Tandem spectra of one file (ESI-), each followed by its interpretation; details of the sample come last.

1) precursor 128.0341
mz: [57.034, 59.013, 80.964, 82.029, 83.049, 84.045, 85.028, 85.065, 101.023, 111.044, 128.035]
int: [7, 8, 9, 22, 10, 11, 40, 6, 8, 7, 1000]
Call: The ion is C5H6NO3-.
Peaks:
- m/z 57.034 C3H5O- loss of C2HNO2
- m/z 59.013 C2H3O2- loss of C3H3NO
- m/z 82.029 C4H4NO- loss of CH2O2
- m/z 84.045 C4H6NO- loss of CO2
- m/z 85.028 C4H5O2- loss of HNCO
- m/z 101.023 C4H5O3- loss of HCN
- m/z 128.035 C5H6NO3- (precursor)

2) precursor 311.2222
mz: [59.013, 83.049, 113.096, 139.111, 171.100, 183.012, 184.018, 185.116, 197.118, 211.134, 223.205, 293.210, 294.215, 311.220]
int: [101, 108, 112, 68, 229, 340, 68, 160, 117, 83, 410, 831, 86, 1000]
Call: Likely formula C18H32O4 ([M-H]-, ion C18H31O4-).
Peaks:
- m/z 59.013 C2H3O2-
- m/z 83.049 C5H7O-
- m/z 113.096 C7H13O-
- m/z 139.111 C9H15O-
- m/z 171.100 C9H15O3-
- m/z 185.116 C10H17O3-
- m/z 223.205 C15H27O- loss of C3H4O3
- m/z 293.210 C18H29O3- loss of H2O
- m/z 311.220 C18H31O4- (precursor)

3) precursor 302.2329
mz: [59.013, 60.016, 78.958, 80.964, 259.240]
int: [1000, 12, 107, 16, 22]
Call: The ion is C16H32NO4-.
Peaks:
- m/z 59.013 C2H3O2-

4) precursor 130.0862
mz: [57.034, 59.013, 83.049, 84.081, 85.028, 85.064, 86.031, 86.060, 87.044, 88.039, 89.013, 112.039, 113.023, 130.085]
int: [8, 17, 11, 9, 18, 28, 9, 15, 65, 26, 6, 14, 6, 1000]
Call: The ion is C6H12NO2-.
Peaks:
- m/z 57.034 C3H5O- loss of C3H7NO
- m/z 59.013 C2H3O2- loss of C4H9N
- m/z 83.049 C5H7O- loss of CH5NO
- m/z 84.081 C5H10N- loss of CH2O2
- m/z 85.028 C4H5O2- loss of C2H7N
- m/z 85.064 C5H9O- loss of CH3NO
- m/z 86.060 C4H8NO- loss of C2H4O
- m/z 87.044 C4H7O2- loss of C2H5N
- m/z 88.039 C3H6NO2- loss of C3H6
- m/z 130.085 C6H12NO2- (precursor)

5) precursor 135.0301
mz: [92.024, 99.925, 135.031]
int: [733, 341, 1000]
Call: Likely formula C5H4N4O ([M-H]-, ion C5H3N4O-).
Peaks:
- m/z 92.024 C4H2N3- loss of HNCO
- m/z 135.031 C5H3N4O- (precursor)
Chance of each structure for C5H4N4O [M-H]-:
- Hypoxanthine, Oc1ncnc2nc[nH]c12, p=16%
- 2-Hydroxypurine, O=c1ncc2[nH]cnc2[nH]1, p=6%
- not listed, p=78%

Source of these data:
Species named by the depositors: Rattus norvegicus
MS platform: Thermo Q Exactive HF-X Orbitrap
Method: negative ion mode, reversed phase HSS T3
Sample: chromatography: Reversed phase; ACQUITY UPLC HSS T3 (100 x 2.1mm,1.8um); material: Rat H9C2 cell line
Study: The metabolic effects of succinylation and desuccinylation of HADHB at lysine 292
